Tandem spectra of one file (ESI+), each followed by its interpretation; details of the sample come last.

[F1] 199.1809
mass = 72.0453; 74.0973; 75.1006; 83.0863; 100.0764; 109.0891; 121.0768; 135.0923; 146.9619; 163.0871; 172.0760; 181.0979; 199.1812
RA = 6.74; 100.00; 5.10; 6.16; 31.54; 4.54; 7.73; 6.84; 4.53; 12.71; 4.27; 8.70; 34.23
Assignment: Ion C11H23N2O+, likely [M+H]+ of C11H22N2O; structure open. Class: Organic carbonic acids and derivatives. RT 763 s.
Structure candidates for C11H22N2O [M+H]+, most likely first: 3-cyclohexyl-1,1-diethylurea, CCN(CC)C(=O)NC1CCCCC1 0.17; 3-(cyclopentylmethyl)-1,1-diethylurea, CCN(CC)C(=O)NCC1CCCC1 0.05; none of these 0.78
Peak formulas, by exact mass: 72.0453: C3H6NO+; 74.0973: C4H12N+; 83.0863: C6H11+; 100.0764: C5H10NO+; 199.1812: precursor

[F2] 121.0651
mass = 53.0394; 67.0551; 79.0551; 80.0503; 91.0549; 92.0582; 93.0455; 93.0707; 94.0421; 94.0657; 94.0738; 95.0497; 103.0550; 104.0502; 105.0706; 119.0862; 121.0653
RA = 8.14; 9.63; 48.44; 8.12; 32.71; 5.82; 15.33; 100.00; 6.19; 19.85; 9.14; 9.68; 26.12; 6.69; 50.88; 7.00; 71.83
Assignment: The ion is C8H9O+. RT 735 s.
Peak formulas, by exact mass: 53.0394: C4H5+; 67.0551: C5H7+; 79.0551: C6H7+; 91.0549: C7H7+; 93.0707: C7H9+; 95.0497: C6H7O+; 103.0550: C8H7+; 121.0653: precursor

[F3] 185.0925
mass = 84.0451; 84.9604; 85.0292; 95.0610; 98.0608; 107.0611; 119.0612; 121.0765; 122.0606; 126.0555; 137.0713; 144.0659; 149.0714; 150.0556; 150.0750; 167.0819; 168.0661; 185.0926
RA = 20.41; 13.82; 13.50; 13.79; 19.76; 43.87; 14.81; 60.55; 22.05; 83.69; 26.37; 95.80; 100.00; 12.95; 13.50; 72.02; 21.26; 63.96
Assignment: The ion is C8H13N2O3+. RT 748 s.
Peak formulas, by exact mass: 84.0451: C4H6NO+; 85.0292: C4H5O2+; 95.0610: C5H7N2+; 98.0608: C5H8NO+; 107.0611: C6H7N2+; 119.0612: C7H7N2+; 121.0765: C7H9N2+; 122.0606: C7H8NO+; 126.0555: C6H8NO2+; 137.0713: C7H9N2O+; 144.0659: C6H10NO3+; 149.0714: C8H9N2O+; 150.0556: C8H8NO2+; 167.0819: C8H11N2O2+; 168.0661: C8H10NO3+; 185.0926: precursor

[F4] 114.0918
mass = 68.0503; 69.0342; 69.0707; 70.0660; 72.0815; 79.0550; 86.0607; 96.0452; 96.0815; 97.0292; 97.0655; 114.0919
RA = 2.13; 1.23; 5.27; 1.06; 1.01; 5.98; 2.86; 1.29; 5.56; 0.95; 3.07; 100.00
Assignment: The ion is C6H12NO+. RT 748 s.
Peak formulas, by exact mass: 68.0503: C4H6N+; 69.0342: C4H5O+; 69.0707: C5H9+; 70.0660: C4H8N+; 72.0815: C4H10N+; 79.0550: C6H7+; 86.0607: C4H8NO+; 96.0815: C6H10N+; 97.0655: C6H9O+; 114.0919: precursor

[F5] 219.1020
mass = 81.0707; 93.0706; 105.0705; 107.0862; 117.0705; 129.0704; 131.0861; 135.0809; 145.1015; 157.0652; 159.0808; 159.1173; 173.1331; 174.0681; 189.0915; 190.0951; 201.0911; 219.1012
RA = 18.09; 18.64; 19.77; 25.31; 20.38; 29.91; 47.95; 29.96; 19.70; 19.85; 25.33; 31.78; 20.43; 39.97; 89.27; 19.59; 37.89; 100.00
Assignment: The ion is C13H15O3+. RT 762 s.
Peak formulas, by exact mass: 81.0707: C6H9+; 93.0706: C7H9+; 105.0705: C8H9+; 107.0862: C8H11+; 117.0705: C9H9+; 129.0704: C10H9+; 131.0861: C10H11+; 135.0809: C9H11O+; 145.1015: C11H13+; 157.0652: C11H9O+; 159.0808: C11H11O+; 174.0681: C11H10O2+•; 189.0915: C12H13O2+; 201.0911: C13H13O2+; 219.1012: precursor

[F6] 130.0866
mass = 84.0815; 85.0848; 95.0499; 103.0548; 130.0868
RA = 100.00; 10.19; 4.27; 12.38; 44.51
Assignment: Ion C6H12NO2+, likely [M+H]+ of C6H11NO2; structure open. RT 751 s.
Peak formulas, by exact mass: 84.0815: C5H10N+; 95.0499: C6H7O+; 130.0868: precursor

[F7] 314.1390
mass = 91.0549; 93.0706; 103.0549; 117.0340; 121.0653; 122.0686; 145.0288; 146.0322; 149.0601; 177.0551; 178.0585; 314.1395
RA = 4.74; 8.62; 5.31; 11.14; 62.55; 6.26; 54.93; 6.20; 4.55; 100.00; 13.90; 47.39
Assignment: Neutral formula C18H19NO4 ([M+H]+); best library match feruloyltyramine, SMILES COc1cc(C=CC(=O)NCCc2ccc(O)cc2)ccc1O. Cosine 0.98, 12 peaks. RT 705 s.
Peak formulas, by exact mass: 91.0549: C7H7+ benzyl/tropylium; 93.0706: C7H9+; 103.0549: C8H7+; 117.0340: C8H5O+; 121.0653: C8H9O+ from *CCc1ccc(O)cc1; 145.0288: C9H5O2+; 149.0601: C9H9O2+ from *C=Cc1ccc(O)c(OC)c1; 177.0551: C10H9O3+ feruloyl acylium; 314.1395: precursor

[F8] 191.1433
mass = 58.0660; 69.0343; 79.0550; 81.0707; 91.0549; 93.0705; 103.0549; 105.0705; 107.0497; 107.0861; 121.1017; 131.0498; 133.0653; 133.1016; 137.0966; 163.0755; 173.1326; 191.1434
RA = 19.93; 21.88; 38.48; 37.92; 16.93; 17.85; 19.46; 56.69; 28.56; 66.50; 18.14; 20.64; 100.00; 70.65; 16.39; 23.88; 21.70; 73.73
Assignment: The ion is C13H19O+. RT 719 s.
Peak formulas, by exact mass: 69.0343: C4H5O+; 79.0550: C6H7+; 81.0707: C6H9+; 91.0549: C7H7+; 93.0705: C7H9+; 103.0549: C8H7+; 105.0705: C8H9+; 107.0497: C7H7O+; 107.0861: C8H11+; 121.1017: C9H13+; 133.0653: C9H9O+; 133.1016: C10H13+; 137.0966: C9H13O+; 173.1326: C13H17+; 191.1434: precursor

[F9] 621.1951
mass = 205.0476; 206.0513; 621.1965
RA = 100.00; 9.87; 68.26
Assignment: No confident match or formula. RT 754 s.

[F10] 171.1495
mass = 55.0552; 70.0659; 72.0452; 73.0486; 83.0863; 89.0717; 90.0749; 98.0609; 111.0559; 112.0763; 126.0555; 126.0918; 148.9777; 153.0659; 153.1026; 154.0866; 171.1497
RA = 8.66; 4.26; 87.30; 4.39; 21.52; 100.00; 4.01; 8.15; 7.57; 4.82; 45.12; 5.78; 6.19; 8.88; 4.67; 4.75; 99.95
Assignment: Ion C9H19N2O+, likely [M+H]+ of C9H18N2O; structure open. RT 764 s.
Structure candidates for C9H18N2O [M+H]+, most likely first: 3-Cyclohexyl-1,1-dimethylurea, CN(C)C(=O)NC1CCCCC1 0.20; none of these 0.80
Peak formulas, by exact mass: 55.0552: C4H7+; 70.0659: C4H8N+; 72.0452: C3H6NO+; 83.0863: C6H11+; 89.0717: C3H9N2O+; 98.0609: C5H8NO+; 112.0763: C6H10NO+; 126.0918: C7H12NO+; 171.1497: precursor

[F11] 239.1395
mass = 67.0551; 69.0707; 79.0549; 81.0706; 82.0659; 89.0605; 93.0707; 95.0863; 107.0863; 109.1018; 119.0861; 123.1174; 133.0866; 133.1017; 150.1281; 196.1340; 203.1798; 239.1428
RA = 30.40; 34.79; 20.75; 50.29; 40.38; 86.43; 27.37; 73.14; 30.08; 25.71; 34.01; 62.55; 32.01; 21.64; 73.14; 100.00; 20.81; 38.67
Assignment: Ion C12H19N2O3+, likely [M+H]+ of C12H18N2O3; structure open. RT 727 s.
Structure candidates for C12H18N2O3 [M+H]+, most likely first: Secobarbital, C=CCC1(C(C)CCC)C(O)=NC(=O)N=C1O 0.14; none of these 0.86
Peak formulas, by exact mass: 67.0551: C5H7+; 69.0707: C5H9+; 79.0549: C6H7+; 81.0706: C6H9+; 82.0659: C5H8N+; 93.0707: C7H9+; 95.0863: C7H11+; 107.0863: C8H11+; 109.1018: C8H13+; 119.0861: C9H11+; 123.1174: C9H15+; 133.1017: C10H13+; 150.1281: C10H16N+; 196.1340: C11H18NO2+; 239.1428: precursor

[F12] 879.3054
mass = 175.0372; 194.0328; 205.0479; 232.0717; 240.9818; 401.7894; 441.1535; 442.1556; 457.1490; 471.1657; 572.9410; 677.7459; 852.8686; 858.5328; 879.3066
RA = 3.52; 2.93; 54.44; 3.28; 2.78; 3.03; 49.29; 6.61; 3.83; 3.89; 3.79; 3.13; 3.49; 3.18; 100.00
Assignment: Not annotated. RT 750 s.

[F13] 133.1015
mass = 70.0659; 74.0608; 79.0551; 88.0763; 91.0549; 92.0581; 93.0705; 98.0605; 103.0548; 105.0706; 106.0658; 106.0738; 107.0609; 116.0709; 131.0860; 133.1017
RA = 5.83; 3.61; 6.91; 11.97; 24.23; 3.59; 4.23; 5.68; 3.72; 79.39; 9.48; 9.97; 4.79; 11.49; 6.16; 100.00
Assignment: The ion is C10H13+. Class: Benzene and substituted derivatives. RT 730 s.
Peak formulas, by exact mass: 79.0551: C6H7+; 91.0549: C7H7+; 93.0705: C7H9+; 103.0548: C8H7+; 105.0706: C8H9+; 133.1017: precursor

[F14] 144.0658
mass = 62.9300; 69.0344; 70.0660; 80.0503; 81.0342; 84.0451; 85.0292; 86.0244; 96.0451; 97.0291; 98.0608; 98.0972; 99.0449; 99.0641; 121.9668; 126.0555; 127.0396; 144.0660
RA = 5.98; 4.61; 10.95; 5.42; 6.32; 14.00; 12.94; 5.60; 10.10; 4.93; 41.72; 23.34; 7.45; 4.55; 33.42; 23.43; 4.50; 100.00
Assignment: The ion is C6H10NO3+. RT 716 s.
Peak formulas, by exact mass: 69.0344: C4H5O+; 70.0660: C4H8N+; 80.0503: C5H6N+; 81.0342: C5H5O+; 84.0451: C4H6NO+; 85.0292: C4H5O2+; 86.0244: C3H4NO2+; 96.0451: C5H6NO+; 97.0291: C5H5O2+; 98.0608: C5H8NO+; 99.0449: C5H7O2+; 126.0555: C6H8NO2+; 127.0396: C6H7O3+; 144.0660: precursor

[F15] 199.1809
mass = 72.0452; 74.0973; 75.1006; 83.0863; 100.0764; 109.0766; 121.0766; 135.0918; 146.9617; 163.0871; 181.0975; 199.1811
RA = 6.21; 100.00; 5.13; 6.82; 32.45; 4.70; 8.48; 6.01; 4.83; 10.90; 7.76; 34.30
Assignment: Ion C11H23N2O+, likely [M+H]+ of C11H22N2O; structure open. Class: Organic carbonic acids and derivatives. RT 713 s.
Structure candidates for C11H22N2O [M+H]+, most likely first: 3-cyclohexyl-1,1-diethylurea, CCN(CC)C(=O)NC1CCCCC1 0.17; 3-(cyclopentylmethyl)-1,1-diethylurea, CCN(CC)C(=O)NCC1CCCC1 0.05; none of these 0.78
Peak formulas, by exact mass: 72.0452: C3H6NO+; 74.0973: C4H12N+; 83.0863: C6H11+; 100.0764: C5H10NO+; 109.0766: C6H9N2+; 199.1811: precursor

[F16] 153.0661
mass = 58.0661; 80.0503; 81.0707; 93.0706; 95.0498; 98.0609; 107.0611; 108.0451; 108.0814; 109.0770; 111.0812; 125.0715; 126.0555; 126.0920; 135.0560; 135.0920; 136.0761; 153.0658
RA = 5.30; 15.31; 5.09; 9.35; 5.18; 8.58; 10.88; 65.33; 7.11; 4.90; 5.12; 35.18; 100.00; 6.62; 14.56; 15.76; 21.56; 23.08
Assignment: The ion is C7H9N2O2+. RT 744 s.
Peak formulas, by exact mass: 80.0503: C5H6N+; 81.0707: C6H9+; 95.0498: C6H7O+; 98.0609: C5H8NO+; 107.0611: C6H7N2+; 108.0451: C6H6NO+; 109.0770: C6H9N2+; 125.0715: C6H9N2O+; 126.0555: C6H8NO2+; 135.0560: C7H7N2O+; 153.0658: precursor

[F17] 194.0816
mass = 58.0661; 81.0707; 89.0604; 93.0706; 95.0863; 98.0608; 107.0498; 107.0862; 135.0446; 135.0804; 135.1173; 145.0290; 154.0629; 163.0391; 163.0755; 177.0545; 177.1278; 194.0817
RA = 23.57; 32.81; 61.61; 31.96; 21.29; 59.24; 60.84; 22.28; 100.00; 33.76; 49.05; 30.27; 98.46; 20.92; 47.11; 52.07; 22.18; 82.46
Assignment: The ion is C10H12NO3+. RT 728 s.
Peak formulas, by exact mass: 58.0661: C3H8N+; 81.0707: C6H9+; 89.0604: C4H9O2+; 93.0706: C7H9+; 95.0863: C7H11+; 98.0608: C5H8NO+; 107.0498: C7H7O+; 107.0862: C8H11+; 135.0446: C8H7O2+; 135.0804: C9H11O+; 145.0290: C9H5O2+; 154.0629: C8H10O3+•; 163.0391: C9H7O3+; 194.0817: precursor

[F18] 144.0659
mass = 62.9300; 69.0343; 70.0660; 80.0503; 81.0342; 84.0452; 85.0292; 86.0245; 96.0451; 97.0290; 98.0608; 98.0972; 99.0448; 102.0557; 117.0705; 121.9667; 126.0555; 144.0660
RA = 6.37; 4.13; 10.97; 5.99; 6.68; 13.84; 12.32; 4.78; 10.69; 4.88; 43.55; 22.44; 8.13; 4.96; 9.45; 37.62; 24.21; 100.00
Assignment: The ion is C6H10NO3+. RT 764 s.
Peak formulas, by exact mass: 69.0343: C4H5O+; 70.0660: C4H8N+; 80.0503: C5H6N+; 81.0342: C5H5O+; 84.0452: C4H6NO+; 85.0292: C4H5O2+; 86.0245: C3H4NO2+; 96.0451: C5H6NO+; 97.0290: C5H5O2+; 98.0608: C5H8NO+; 99.0448: C5H7O2+; 102.0557: C4H8NO2+; 126.0555: C6H8NO2+; 144.0660: precursor

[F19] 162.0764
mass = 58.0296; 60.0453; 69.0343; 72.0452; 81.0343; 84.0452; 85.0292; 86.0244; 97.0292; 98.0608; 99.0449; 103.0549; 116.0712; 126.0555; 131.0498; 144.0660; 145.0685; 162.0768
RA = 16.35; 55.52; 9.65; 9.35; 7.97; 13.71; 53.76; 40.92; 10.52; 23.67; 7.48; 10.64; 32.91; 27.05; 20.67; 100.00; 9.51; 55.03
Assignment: The ion is C6H12NO4+. RT 745 s.
Structure candidates, most likely first: 2-amino-3,4,5,6-tetrahydroxyhexanal, NC(C=O)C(O)C(O)C(O)CO as [M+H-H2O]+ 0.11; Glucosamine, NC1C(O)OC(CO)C(O)C1O as [M+H-H2O]+ 0.05; 3-amino-2,3-dideoxy-scyllo-inosose, NC1CC(=O)C(O)C(O)C1O as [M+H]+ 0.03; none of these 0.81
Peak formulas, by exact mass: 58.0296: C2H4NO+; 60.0453: C2H6NO+; 69.0343: C4H5O+; 72.0452: C3H6NO+; 81.0343: C5H5O+; 84.0452: C4H6NO+; 85.0292: C4H5O2+; 86.0244: C3H4NO2+; 97.0292: C5H5O2+; 98.0608: C5H8NO+; 99.0449: C5H7O2+; 116.0712: C5H10NO2+; 126.0555: C6H8NO2+; 144.0660: C6H10NO3+; 162.0768: precursor

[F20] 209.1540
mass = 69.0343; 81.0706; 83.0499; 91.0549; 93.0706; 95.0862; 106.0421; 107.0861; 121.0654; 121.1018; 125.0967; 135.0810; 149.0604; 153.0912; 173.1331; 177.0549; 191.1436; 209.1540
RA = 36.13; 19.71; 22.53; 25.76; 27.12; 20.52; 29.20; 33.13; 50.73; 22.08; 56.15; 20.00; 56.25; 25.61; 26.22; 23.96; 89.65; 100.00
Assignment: Ion C13H21O2+, likely [M+H]+ of C13H20O2; structure open. RT 730 s.
Peak formulas, by exact mass: 69.0343: C4H5O+; 81.0706: C6H9+; 83.0499: C5H7O+; 91.0549: C7H7+; 93.0706: C7H9+; 95.0862: C7H11+; 106.0421: C7H6O+•; 107.0861: C8H11+; 121.0654: C8H9O+; 121.1018: C9H13+; 125.0967: C8H13O+; 135.0810: C9H11O+; 153.0912: C9H13O2+; 173.1331: C13H17+; 191.1436: C13H19O+; 209.1540: precursor

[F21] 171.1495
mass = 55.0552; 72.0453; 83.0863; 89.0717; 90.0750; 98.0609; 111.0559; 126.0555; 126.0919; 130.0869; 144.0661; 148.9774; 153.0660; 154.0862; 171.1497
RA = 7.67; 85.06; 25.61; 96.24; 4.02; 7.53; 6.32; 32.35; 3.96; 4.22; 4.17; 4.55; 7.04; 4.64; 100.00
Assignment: Ion C9H19N2O+, likely [M+H]+ of C9H18N2O; structure open. RT 716 s.
Structure candidates for C9H18N2O [M+H]+, most likely first: 3-Cyclohexyl-1,1-dimethylurea, CN(C)C(=O)NC1CCCCC1 0.20; none of these 0.80
Peak formulas, by exact mass: 55.0552: C4H7+; 72.0453: C3H6NO+; 83.0863: C6H11+; 89.0717: C3H9N2O+; 98.0609: C5H8NO+; 126.0919: C7H12NO+; 171.1497: precursor

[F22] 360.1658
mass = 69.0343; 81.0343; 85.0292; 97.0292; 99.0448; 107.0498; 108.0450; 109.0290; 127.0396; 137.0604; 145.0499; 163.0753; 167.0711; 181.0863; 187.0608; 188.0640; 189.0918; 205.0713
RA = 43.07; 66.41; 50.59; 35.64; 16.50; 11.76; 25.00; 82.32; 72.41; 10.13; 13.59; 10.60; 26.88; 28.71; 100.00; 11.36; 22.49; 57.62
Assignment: The ion is C16H26NO8+. RT 723 s.
Peak formulas, by exact mass: 69.0343: C4H5O+; 81.0343: C5H5O+; 85.0292: C4H5O2+; 97.0292: C5H5O2+; 99.0448: C5H7O2+; 107.0498: C7H7O+; 109.0290: C6H5O2+; 127.0396: C6H7O3+; 137.0604: C8H9O2+; 145.0499: C6H9O4+; 163.0753: C10H11O2+; 167.0711: C9H11O3+; 181.0863: C10H13O3+; 187.0608: C8H11O5+; 189.0918: C12H13O2+; 205.0713: C8H13O6+

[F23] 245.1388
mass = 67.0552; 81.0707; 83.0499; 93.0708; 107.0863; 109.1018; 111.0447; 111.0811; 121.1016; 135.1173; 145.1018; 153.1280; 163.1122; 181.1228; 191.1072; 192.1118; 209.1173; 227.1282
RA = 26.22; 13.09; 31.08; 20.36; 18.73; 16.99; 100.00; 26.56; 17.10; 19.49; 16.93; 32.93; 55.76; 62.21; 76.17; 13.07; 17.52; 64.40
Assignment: Ion C12H21O5+, likely [M+H]+ of C12H20O5; structure open. RT 726 s.
Structure candidates for C12H20O5 [M+H]+, most likely first: 4-Oxododecanedioic acid, O=C(O)CCCCCCCC(=O)CCC(=O)O 0.18; none of these 0.82
Peak formulas, by exact mass: 67.0552: C5H7+; 81.0707: C6H9+; 83.0499: C5H7O+; 93.0708: C7H9+; 107.0863: C8H11+; 109.1018: C8H13+; 111.0447: C6H7O2+; 111.0811: C7H11O+; 121.1016: C9H13+; 135.1173: C10H15+; 145.1018: C11H13+; 153.1280: C10H17O+; 163.1122: C11H15O+; 181.1228: C11H17O2+; 191.1072: C12H15O2+; 227.1282: C12H19O4+

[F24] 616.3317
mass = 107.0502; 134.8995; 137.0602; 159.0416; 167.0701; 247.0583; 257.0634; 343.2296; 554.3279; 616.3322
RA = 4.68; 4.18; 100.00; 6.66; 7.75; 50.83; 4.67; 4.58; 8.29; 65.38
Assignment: Unknown. RT 734 s.

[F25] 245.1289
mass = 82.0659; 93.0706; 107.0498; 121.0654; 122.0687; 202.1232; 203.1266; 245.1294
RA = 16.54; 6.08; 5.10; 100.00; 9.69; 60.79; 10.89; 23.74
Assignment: The ion is C14H17N2O2+. RT 708 s.
Peak formulas, by exact mass: 82.0659: C5H8N+; 93.0706: C7H9+; 107.0498: C7H7O+; 121.0654: C8H9O+; 202.1232: C13H16NO+; 245.1294: precursor

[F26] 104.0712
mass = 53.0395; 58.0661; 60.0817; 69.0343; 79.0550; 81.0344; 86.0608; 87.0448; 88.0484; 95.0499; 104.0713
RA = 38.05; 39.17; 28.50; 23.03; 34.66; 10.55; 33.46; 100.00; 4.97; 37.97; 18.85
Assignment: Ion C4H10NO2+, likely [M+H]+ of C4H9NO2; structure open. RT 717 s.
Structure candidates for C4H9NO2 [M+H]+, most likely first: gamma-Aminobutyric acid, NCCCC(=O)O 0.16; none of these 0.84
Peak formulas, by exact mass: 58.0661: C3H8N+; 60.0817: C3H10N+; 69.0343: C4H5O+; 86.0608: C4H8NO+; 87.0448: C4H7O2+; 104.0713: precursor

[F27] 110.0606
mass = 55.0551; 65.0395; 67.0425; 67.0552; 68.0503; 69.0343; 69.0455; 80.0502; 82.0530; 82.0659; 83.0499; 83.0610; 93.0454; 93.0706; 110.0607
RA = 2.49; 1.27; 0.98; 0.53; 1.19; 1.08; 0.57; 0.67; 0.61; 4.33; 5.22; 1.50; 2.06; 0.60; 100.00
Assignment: The ion is C6H8NO+. RT 745 s.
Peak formulas, by exact mass: 55.0551: C4H7+; 65.0395: C5H5+; 67.0552: C5H7+; 68.0503: C4H6N+; 69.0343: C4H5O+; 80.0502: C5H6N+; 82.0659: C5H8N+; 83.0499: C5H7O+; 110.0607: precursor

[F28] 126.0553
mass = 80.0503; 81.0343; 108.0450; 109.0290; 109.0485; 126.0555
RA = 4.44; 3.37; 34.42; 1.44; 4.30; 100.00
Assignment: The ion is C6H8NO2+. RT 745 s.
Peak formulas, by exact mass: 80.0503: C5H6N+; 81.0343: C5H5O+; 108.0450: C6H6NO+; 109.0290: C6H5O2+; 126.0555: precursor

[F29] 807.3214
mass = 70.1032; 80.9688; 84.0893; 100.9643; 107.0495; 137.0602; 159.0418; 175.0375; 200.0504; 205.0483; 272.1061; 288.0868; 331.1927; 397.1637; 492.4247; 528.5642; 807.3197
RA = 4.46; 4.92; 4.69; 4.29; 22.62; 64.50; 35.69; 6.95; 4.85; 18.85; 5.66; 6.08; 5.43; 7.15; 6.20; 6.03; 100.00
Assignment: Unknown. RT 712 s.

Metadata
Source: Cyrtopodium glutiniferum
Acquired on: Q Exactive Plus
Preparation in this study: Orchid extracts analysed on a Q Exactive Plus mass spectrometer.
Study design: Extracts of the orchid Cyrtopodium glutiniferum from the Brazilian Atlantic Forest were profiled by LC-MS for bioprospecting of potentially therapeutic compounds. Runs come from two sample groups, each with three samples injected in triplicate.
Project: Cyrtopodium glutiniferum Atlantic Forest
